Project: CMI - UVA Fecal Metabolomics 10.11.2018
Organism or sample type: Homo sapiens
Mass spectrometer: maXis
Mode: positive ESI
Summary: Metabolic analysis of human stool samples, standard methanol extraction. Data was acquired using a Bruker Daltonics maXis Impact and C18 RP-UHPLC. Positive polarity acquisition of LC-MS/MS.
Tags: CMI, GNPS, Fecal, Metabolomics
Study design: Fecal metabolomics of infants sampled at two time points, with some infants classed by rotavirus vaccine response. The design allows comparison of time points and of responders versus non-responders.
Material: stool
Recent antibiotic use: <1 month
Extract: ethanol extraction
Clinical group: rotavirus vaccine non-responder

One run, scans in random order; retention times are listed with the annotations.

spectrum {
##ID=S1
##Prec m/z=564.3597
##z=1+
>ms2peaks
133.0863 <9999> = C6H13O3+
89.0592 <8915> = C4H9O2+
547.3337 <6850> = C24H51O13+ loss of NH3
177.1132 <6630> = C8H17O4+
221.1388 <1797> = C10H21O5+
564.3614 <1763> = C24H54NO13+ (precursor)
548.3359 <1510>
134.0897 <754>
265.1671 <737>
87.0436 <702> = C4H7O2+
131.0708 <623> = C6H11O3+
309.1942 <609>
178.1156 <603>
353.2183 <541>
90.0629 <523>
327.2005 <452>
503.3098 <394>
549.3396 <380>
}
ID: Formula C24H50O13, ion [M+NH4]+. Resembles dodecaethylene glycol (OCCOCCOCCOCCOCCOCCOCCOCCOCCOCCOCCOCCO) but not peak for peak; possibly an isomer. tR 2.87 min.

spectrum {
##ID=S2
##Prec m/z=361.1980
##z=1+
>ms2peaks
200.1291 <9999> = C10H18NO3+
325.1765 <6254> = C16H25N2O5+ loss of 2 H2O
86.0961 <5732> = C5H12N+
307.1670 <4707> = C16H23N2O4+ loss of 3 H2O
199.1796 <2893>
343.1884 <2590> = C16H27N2O6+ loss of H2O
361.1973 <2298> = C16H29N2O7+ (precursor)
182.1185 <1913> = C10H16NO2+
218.1404 <1892> = C10H20NO4+
227.1752 <1614> = C12H23N2O2+
359.2153 <1550>
164.1072 <1416> = C10H14NO+
137.0825 <1339>
84.0807 <1322> = C5H10N+
116.0712 <1144> = C5H10NO2+
229.1582 <1107>
271.1660 <933> = C13H23N2O4+ loss of C3H6O3
201.1336 <923>
}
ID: Ion C16H29N2O7+, likely [M+H]+ of C16H28N2O7; structure open. Class: Carboxylic acids and derivatives. (p = 0.86). tR 2.65 min.

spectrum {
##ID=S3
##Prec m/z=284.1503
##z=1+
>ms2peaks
266.1401 <9999> = C14H20NO4+ loss of H2O
121.0651 <4885> = C8H9O+
267.1446 <2286>
284.1528 <1055> = C14H22NO5+ (precursor)
146.0820 <419> = C6H12NO3+
268.1445 <339>
93.0697 <316>
103.0534 <247>
91.0538 <222>
}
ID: Ion C14H22NO5+, likely [M+H]+ of C14H21NO5; structure open. (p = 0.91). tR 2.07 min.

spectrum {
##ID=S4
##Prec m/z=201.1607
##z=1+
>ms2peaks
201.1602 <9999> = C10H21N2O2+ (precursor)
145.1345 <8305> = C7H17N2O+ loss of C3H4O
86.0962 <5200> = C5H12N+
128.1077 <5019> = C7H14NO+ loss of C3H7NO
159.1494 <2063> = C8H19N2O+ loss of C2H2O
142.1242 <1897>
183.1504 <992> = C10H19N2O+ loss of H2O
146.1390 <743>
184.1329 <743> = C10H18NO2+ loss of NH3
114.0919 <485> = C6H12NO+ loss of C4H9NO
129.1133 <343>
143.1268 <272>
97.0641 <257>
154.0866 <248>
86.0595 <244>
160.1569 <237>
87.0987 <195>
164.1110 <193>
}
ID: The ion is C10H21N2O2+. Class: Carboxylic acids and derivatives. (p = 1.00). tR 2.69 min.

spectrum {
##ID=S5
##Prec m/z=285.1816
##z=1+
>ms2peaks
285.1815 <9999> = C14H25N2O4+ (precursor)
267.1720 <6625> = C14H23N2O3+ loss of H2O
249.1609 <4467> = C14H21N2O2+ loss of 2 H2O
177.1385 <2357> = C11H17N2+
116.0717 <2120> = C5H10NO2+
142.1218 <2030>
219.1499 <1720> = C13H19N2O+ loss of CH6O3
89.0593 <1424>
221.1666 <1193> = C13H21N2O+ loss of CH2O2 + H2O
268.1722 <894>
250.1611 <878>
84.0806 <779> = C5H10N+
86.0961 <698> = C5H12N+
121.0668 <698>
136.1137 <585>
265.1567 <555>
143.1207 <536>
109.0747 <525>
}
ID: Ion C14H25N2O4+, likely [M+H]+ of C14H24N2O4; structure open. (p = 0.86). tR 2.68 min.

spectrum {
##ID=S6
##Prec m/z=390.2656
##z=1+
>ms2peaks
390.2657 <9999> = C23H36NO4+ (precursor)
85.0280 <9052> = C4H5O2+
331.1905 <2303> = C20H27O4+ loss of C3H9N
370.2823 <1495>
388.3016 <1138>
91.0545 <948> = C7H7+
93.0697 <871> = C7H9+
105.0709 <716> = C8H9+
117.0690 <707>
332.1939 <615>
79.0548 <605> = C6H7+
123.1149 <586>
189.1651 <571> = C14H21+
144.1040 <566>
145.1047 <547>
148.1158 <542>
131.0866 <503> = C10H11+
120.0920 <474>
}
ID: The ion is C23H36NO4+. Class: Fatty Acyls. (p = 1.00). tR 4.22 min.

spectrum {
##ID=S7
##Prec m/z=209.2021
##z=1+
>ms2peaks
209.2030 <9999> = C13H25N2+ (precursor)
192.1762 <7455> = C13H22N+ loss of NH3
149.0601 <4128>
138.1287 <3691> = C9H16N+ loss of C4H9N
105.0339 <3276>
122.0974 <2160> = C8H12N+ loss of C5H13N
193.1773 <1138>
134.0950 <864>
139.1312 <645>
77.0393 <543> = C6H5+
80.0498 <534> = C5H6N+
135.1049 <502>
79.0549 <457> = C6H7+
163.1137 <400>
140.1442 <372> = C9H18N+ loss of C4H7N
173.1331 <356>
150.1292 <340>
133.1042 <330>
}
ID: The ion is C13H25N2+. (p = 0.94). tR 3.30 min.

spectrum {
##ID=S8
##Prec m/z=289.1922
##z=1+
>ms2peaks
152.0712 <9999> = C8H10NO2+
134.0597 <7543> = C8H8NO+
138.1276 <7367> = C9H16N+
289.1921 <5624> = C17H25N2O2+ (precursor)
124.0736 <995>
135.0636 <953>
140.0707 <905> = C7H10NO2+
158.0999 <774>
153.0761 <758>
174.0752 <621>
166.0878 <511>
139.1301 <500>
270.2083 <484>
268.1094 <395>
131.0503 <363>
106.0671 <358>
173.1138 <358>
246.1091 <353>
}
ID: The ion is C17H25N2O2+. (p = 0.98). tR 3.28 min.

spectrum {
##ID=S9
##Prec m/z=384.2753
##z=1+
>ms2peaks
384.2758 <9999> = C21H38NO5+ (precursor)
163.1485 <1001> = C12H19+
81.0709 <965> = C6H9+
121.1018 <668> = C9H13+
85.0284 <639> = C4H5O2+
107.0857 <632> = C8H11+
99.0794 <590>
93.0694 <428> = C7H9+
325.2015 <389> = C18H29O5+ loss of C3H9N
144.1008 <346>
213.0800 <344>
181.1602 <329> = C12H21O+
230.1376 <300>
79.0540 <249> = C6H7+
189.1301 <249>
382.2623 <227>
83.0848 <223>
369.2166 <220>
}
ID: The ion is C21H38NO5+. (p = 0.93). tR 3.77 min.

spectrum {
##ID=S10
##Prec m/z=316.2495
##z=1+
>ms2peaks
85.0287 <9999> = C4H5O2+
316.2488 <8373> = C17H34NO4+ (precursor)
149.0606 <3322> = C9H9O2+
105.0340 <1567> = C7H5O+
257.1734 <1339>
155.1433 <802> = C10H19O+
158.1209 <562>
81.0676 <511>
121.0644 <495> = C8H9O+
258.1801 <427>
167.1075 <417> = C10H15O2+
166.0893 <406>
314.2303 <359>
84.0792 <328>
129.0802 <281>
91.0547 <271>
150.0596 <271>
261.1925 <266>
}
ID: The ion is C17H34NO4+. Class: Fatty Acyls. (p = 1.00). tR 3.64 min.

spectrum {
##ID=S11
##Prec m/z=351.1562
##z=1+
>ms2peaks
333.1456 <9999> = C17H21N2O5+ loss of H2O
229.0989 <9248> = C13H13N2O2+
146.0612 <8998> = C9H8NO+
188.0714 <8221> = C11H10NO2+
144.0810 <6863> = C10H10N+
316.1180 <6730> = C17H18NO5+ loss of H2O + NH3
86.0969 <4763> = C5H12N+
202.0736 <4675> = C11H10N2O2+•
156.0779 <4030>
130.0664 <3977> = C9H8N+
132.0806 <3772> = C9H10N+
118.0658 <3557> = C8H8N+
332.1714 <3208>
271.1089 <3173> = C15H15N2O3+ loss of C2H8O3
170.0593 <2592>
315.1366 <2592> = C17H19N2O4+ loss of 2 H2O
142.0671 <2538>
143.0745 <2413>
}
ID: Ion C17H23N2O6+, likely [M+H]+ of C17H22N2O6; structure open. (p = 0.97). tR 2.69 min.

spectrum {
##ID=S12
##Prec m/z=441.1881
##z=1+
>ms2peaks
405.1677 <9999> = C20H25N2O7+ loss of 2 H2O
280.1211 <3044> = C17H16N2O2+•
357.1452 <3003> = C19H21N2O5+ loss of CH8O4
423.1771 <2430> = C20H27N2O8+ loss of H2O
441.1898 <2127> = C20H29N2O9+ (precursor)
279.1345 <2118> = C14H19N2O4+
136.0764 <1709> = C8H10NO+
406.1750 <1120> = C20H26N2O7+•
114.0557 <1105> = C5H8NO2+
160.0753 <938> = C10H10NO+
281.1160 <806>
116.0725 <787>
107.0489 <680> = C7H7O+
121.0643 <658> = C8H9O+
148.0768 <652> = C9H10NO+
187.0755 <652> = C12H11O2+
214.0896 <652>
84.0804 <636> = C5H10N+
}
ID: Ion C20H29N2O9+, likely [M+H]+ of C20H28N2O9; structure open. Class: Carboxylic acids and derivatives. (p = 0.92). tR 2.56 min.
Chance of each structure for C20H28N2O9 [M+H]+: O=C(CNC(Cc1ccc(O)cc1)C(=O)N1CCCC1C(=O)O)C(O)C(O)C(O)CO (in silico) 0.07; O=C(O)C1CCCN1C(=O)C(Cc1ccc(O)cc1)NCC1(O)OC(CO)C(O)C1O (in silico) 0.06; none of these 0.87

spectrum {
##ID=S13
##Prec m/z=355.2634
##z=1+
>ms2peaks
355.2655 <9999> = C24H35O2+ (precursor)
159.1175 <2279> = C12H15+
145.1018 <1820> = C11H13+
81.0702 <1811> = C6H9+
131.0880 <1745>
161.1332 <1247> = C12H17+
105.0676 <1199>
133.1015 <1168> = C10H13+
157.1005 <1159>
121.1017 <1155> = C9H13+
101.0598 <1111> = C5H9O2+
337.2570 <1084>
107.0863 <1080> = C8H11+
195.1381 <992> = C12H19O2+
173.1345 <890>
93.0685 <881>
353.2310 <846>
119.0850 <754> = C9H11+
}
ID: The ion is C24H35O2+. (p = 0.98). tR 3.76 min.

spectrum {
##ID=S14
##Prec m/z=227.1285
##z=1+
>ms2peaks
227.1295 <9999> = C12H19O4+ (precursor)
163.1125 <3608> = C11H15O+ loss of CH2O2 + H2O
149.0603 <2549> = C9H9O2+ loss of C3H10O2
135.1174 <2065> = C10H15+ loss of C2H4O4
181.1230 <2042> = C11H17O2+ loss of CH2O2
209.1194 <1495>
105.0332 <1302> = C7H5O+
95.0851 <1073> = C7H11+
145.1017 <619> = C11H13+ loss of CH6O4
121.1016 <560> = C9H13+
79.0545 <544> = C6H7+
208.1787 <503>
107.0841 <431>
93.0704 <407> = C7H9+
83.0851 <382> = C6H11+
209.1551 <377>
81.0711 <371> = C6H9+
119.0874 <361>
}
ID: Ion C12H19O4+, likely [M+H]+ of C12H18O4; structure open. (p = 0.91). tR 3.28 min.

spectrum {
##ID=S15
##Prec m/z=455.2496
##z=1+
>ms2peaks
89.0597 <9999> = C4H9O2+
133.0859 <9052> = C6H13O3+
455.2485 <6933> = C20H39O11+ (precursor)
87.0437 <4846> = C4H7O2+
453.2150 <3889>
99.0439 <3877> = C5H7O2+
111.0447 <3774> = C6H7O2+
363.1148 <3581>
155.0718 <3364>
409.1077 <2881>
175.0974 <2206> = C8H15O4+
210.0568 <2123>
151.0972 <2103> = C6H15O4+
250.0908 <2047>
305.1593 <1914> = C14H25O7+
138.0922 <1780>
195.1272 <1687>
177.1125 <1677> = C8H17O4+
}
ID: The ion is C20H39O11+. (p = 0.94). tR 2.78 min.

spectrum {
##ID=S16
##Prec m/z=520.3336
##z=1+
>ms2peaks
133.0864 <9999> = C6H13O3+
89.0595 <7738> = C4H9O2+
177.1132 <5551> = C8H17O4+
503.3068 <5097> = C22H47O12+ loss of NH3
221.1398 <1500> = C10H21O5+
504.3116 <1230>
520.3334 <962> = C22H50NO12+ (precursor)
134.0897 <629>
131.0709 <603> = C6H11O3+
87.0440 <588> = C4H7O2+
265.1653 <572>
178.1165 <451>
459.2812 <438>
175.0977 <435> = C8H15O4+
309.1929 <411>
90.0635 <343>
327.2021 <287>
415.2543 <281>
}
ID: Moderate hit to undecaethylene glycol, OCCOCCOCCOCCOCCOCCOCCOCCOCCOCCOCCO; C22H46O12 as [M+NH4]+. The formula is firmer than the structure. tR 2.84 min.

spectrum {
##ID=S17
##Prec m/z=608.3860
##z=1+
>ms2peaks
133.0865 <9999> = C6H13O3+
89.0596 <9589> = C4H9O2+
177.1136 <6259> = C8H17O4+
591.3602 <5859>
608.3843 <3342> = C26H58NO14+ (precursor)
592.3636 <2033>
221.1402 <1824> = C10H21O5+
87.0438 <1366> = C4H7O2+
265.1664 <942> = C12H25O6+
131.0711 <796>
309.1922 <737> = C14H29O7+
134.0900 <672>
175.0976 <651>
353.2195 <592>
178.1184 <464>
547.3316 <417>
327.2022 <401>
90.0630 <384>
}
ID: C26H54O14, [M+NH4]+: HO-PEG13-OH or an isomer (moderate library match). C(COCCOCCOCCO)OCCOCCOCCOCCOCCOCCOCCOCCOCCO. tR 2.88 min.

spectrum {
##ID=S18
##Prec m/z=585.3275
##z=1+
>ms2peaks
355.2649 <9999> = C24H35O2+
373.2769 <5454> = C24H37O3+
356.2666 <3523>
141.0185 <2417> = C6H5O4+
337.2529 <2132>
374.2770 <1831>
159.1181 <1399> = C12H15+
157.1019 <1241> = C12H13+
147.1165 <1179> = C11H15+
133.1009 <1073> = C10H13+
145.1029 <1073>
173.1342 <1039>
213.1617 <956>
107.0841 <918>
185.1360 <720>
135.1184 <706>
121.1033 <689>
171.1172 <658> = C13H15+
}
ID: The ion is C30H49O11+. Class: Steroids and steroid derivatives. (p = 0.99). tR 3.77 min.
Chance of each structure for C30H48O11 [M+H]+: hyocholate 6-O-(beta-glucuronate), CC(CCC(=O)O)C1CCC2C3C(O)C(OC4OC(C(=O)O)C(O)C(O)C4O)C4CC(O)CCC4(C)C3CCC12C 0.08; CC(CCC(=O)O)C1CCC2C3C(OC4OC(C(=O)O)C(O)C(O)C4O)C(O)C4CC(O)CCC4(C)C3CCC12C 0.06; none of these 0.86
